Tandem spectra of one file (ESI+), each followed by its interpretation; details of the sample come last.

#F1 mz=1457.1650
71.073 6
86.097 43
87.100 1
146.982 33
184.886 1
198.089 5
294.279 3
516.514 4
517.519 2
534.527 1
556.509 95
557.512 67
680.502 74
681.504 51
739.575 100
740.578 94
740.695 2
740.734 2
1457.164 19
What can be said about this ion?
Unknown. Eluted at 5.1 min.

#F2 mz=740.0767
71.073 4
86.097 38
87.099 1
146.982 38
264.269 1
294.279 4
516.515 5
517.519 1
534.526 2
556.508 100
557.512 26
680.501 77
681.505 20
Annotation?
Unassigned. Eluted at 5.2 min.

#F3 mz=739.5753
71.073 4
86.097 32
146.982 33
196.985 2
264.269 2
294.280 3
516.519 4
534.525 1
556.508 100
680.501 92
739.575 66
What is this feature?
C40H81N2NaO6P+; most likely C40H81N2O6P as [M+Na]+. No structure assigned. Class: Sphingolipids. (p = 0.98). Eluted at 5.2 min.
Peak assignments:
- m/z 739.575 C40H81N2NaO6P+ precursor
- m/z 680.501 C37H72NNaO6P+
- m/z 556.508 C35H67NNaO2+
- m/z 146.982 C2H5NaO4P+
- m/z 86.097 C5H12N+

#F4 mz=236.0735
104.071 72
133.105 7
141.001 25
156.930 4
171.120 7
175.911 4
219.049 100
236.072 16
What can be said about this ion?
Unassigned. Eluted at 5.5 min.

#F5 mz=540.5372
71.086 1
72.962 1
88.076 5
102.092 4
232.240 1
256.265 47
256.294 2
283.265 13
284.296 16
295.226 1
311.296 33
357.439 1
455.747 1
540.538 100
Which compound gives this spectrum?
Ion formula C34H70NO3+; adduct and structure open. (p = 0.99). Eluted at 5.5 min.
Peak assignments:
- m/z 540.538 C34H70NO3+ precursor
- m/z 311.296 C20H39O2+
- m/z 284.296 C18H38NO+
- m/z 283.265 C18H35O2+
- m/z 256.265 C16H34NO+
- m/z 102.092 C5H12NO+
- m/z 88.076 C4H10NO+

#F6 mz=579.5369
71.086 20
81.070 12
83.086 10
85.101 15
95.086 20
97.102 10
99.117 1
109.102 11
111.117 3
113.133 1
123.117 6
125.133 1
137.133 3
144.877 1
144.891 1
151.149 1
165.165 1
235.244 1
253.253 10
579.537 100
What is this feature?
Ion formula C37H71O4+; adduct and structure open. (p = 0.99). Eluted at 5.5 min.
Peak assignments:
- m/z 579.537 C37H71O4+ precursor
- m/z 253.253 C17H33O+
- m/z 235.244 C17H31+
- m/z 151.149 C11H19+
- m/z 137.133 C10H17+
- m/z 123.117 C9H15+
- m/z 111.117 C8H15+
- m/z 109.102 C8H13+
- m/z 99.117 C7H15+
- m/z 97.102 C7H13+
- m/z 95.086 C7H11+
- m/z 85.101 C6H13+
- m/z 83.086 C6H11+
- m/z 81.070 C6H9+
- m/z 71.086 C5H11+

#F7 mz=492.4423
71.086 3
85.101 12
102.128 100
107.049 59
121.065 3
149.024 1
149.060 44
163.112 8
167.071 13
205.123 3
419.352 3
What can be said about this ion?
Ion formula C31H58NO3+; adduct and structure open. Class: Fatty Acyls. (p = 0.94). Eluted at 5.6 min.
Peak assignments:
- m/z 167.071 C9H11O3+
- m/z 163.112 C11H15O+
- m/z 149.060 C9H9O2+
- m/z 107.049 C7H7O+
- m/z 85.101 C6H13+

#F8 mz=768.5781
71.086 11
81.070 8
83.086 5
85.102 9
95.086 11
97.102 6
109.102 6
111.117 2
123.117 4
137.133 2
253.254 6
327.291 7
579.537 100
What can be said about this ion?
Fragments are those of a phosphatidylglycerol (or its isomer BMP). Mass fits PG 34:0, C40H79O10P, as [M+NH4]+. Only the total of carbons and double bonds is known. Eluted at 5.6 min.
Peak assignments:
- m/z 579.537 C37H71O4+
- m/z 327.291 C20H39O3+
- m/z 253.254 C17H33O+
- m/z 109.102 C8H13+
- m/z 97.102 C7H13+
- m/z 95.086 C7H11+
- m/z 85.102 C6H13+
- m/z 83.086 C6H11+
- m/z 81.070 C6H9+
- m/z 71.086 C5H11+

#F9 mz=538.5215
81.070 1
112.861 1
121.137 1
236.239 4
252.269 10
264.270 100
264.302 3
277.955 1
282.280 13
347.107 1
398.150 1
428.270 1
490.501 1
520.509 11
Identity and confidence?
Cer 18:1;O2/16:0, C34H67NO3, [M+H]+; ceramide by its class-specific fragments. Eluted at 5.7 min.
Peak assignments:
- m/z 282.280 C18H36NO+
- m/z 264.270 C18H34N+
- m/z 252.269 C17H34N+
- m/z 236.239 C16H30N+

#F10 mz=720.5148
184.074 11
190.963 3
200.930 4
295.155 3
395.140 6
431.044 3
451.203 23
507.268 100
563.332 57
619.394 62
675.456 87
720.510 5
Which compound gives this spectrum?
Unassigned. Eluted at 5.9 min.

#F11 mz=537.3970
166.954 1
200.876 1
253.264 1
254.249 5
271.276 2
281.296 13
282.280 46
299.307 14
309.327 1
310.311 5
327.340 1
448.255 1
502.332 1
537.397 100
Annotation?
Not annotated. Eluted at 6.0 min.

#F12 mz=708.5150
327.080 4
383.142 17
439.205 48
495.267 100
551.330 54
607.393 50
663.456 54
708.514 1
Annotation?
No annotation. Eluted at 6.0 min.

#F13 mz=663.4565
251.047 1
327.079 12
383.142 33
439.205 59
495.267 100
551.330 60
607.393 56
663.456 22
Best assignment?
Neutral formula C42H63O4P ([M+H]+); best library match Tris(2,4-di-tert-butylphenyl)phosphate, SMILES CC(C)(C)c1ccc(OP(=O)(Oc2ccc(C(C)(C)C)cc2C(C)(C)C)Oc2ccc(C(C)(C)C)cc2C(C)(C)C)c(C(C)(C)C)c1. May be an in-source fragment of F12. Eluted at 6.0 min.
Peak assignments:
- m/z 663.456 C42H64O4P+ precursor
- m/z 607.393 C38H56O4P+
- m/z 551.330 C34H48O4P+
- m/z 495.267 C30H40O4P+
- m/z 439.205 C26H32O4P+
- m/z 383.142 C22H24O4P+

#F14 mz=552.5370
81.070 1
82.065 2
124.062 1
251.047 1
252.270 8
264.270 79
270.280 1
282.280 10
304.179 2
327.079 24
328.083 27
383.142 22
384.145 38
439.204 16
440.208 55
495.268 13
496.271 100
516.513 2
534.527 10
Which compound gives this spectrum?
Level 3: Cer 18:1;O2/17:0 | C35H69NO3 | [M+H]+. Eluted at 6.0 min.
Peak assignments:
- m/z 534.527 C35H68NO2+
- m/z 282.280 C18H36NO+
- m/z 264.270 C18H34N+
- m/z 252.270 C17H34N+

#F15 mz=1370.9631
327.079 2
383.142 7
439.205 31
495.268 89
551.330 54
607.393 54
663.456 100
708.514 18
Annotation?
Unassigned. Eluted at 6.0 min.

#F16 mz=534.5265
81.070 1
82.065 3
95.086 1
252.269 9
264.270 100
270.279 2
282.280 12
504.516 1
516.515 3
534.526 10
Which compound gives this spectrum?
Level 3: Cer 18:1;O2/17:0 | C35H69NO3 | [M+H-H2O]+. Eluted at 6.1 min.
Peak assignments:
- m/z 534.526 C35H68NO2+ precursor
- m/z 282.280 C18H36NO+
- m/z 264.270 C18H34N+
- m/z 252.269 C17H34N+

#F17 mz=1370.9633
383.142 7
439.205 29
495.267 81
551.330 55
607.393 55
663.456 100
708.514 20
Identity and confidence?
Not annotated. Eluted at 6.1 min.

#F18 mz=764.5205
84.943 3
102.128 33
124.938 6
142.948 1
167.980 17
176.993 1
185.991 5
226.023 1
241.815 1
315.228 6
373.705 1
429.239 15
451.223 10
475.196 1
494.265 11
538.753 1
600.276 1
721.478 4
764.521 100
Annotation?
Unassigned. Eluted at 6.4 min.

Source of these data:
Species: Homo sapiens
Mass spectrometer: Thermo Q Exactive Plus Orbitrap
Study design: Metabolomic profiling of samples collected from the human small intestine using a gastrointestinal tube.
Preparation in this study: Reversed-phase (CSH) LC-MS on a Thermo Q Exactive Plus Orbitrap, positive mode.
Study: ST001794 GI tube dataset CSHpos
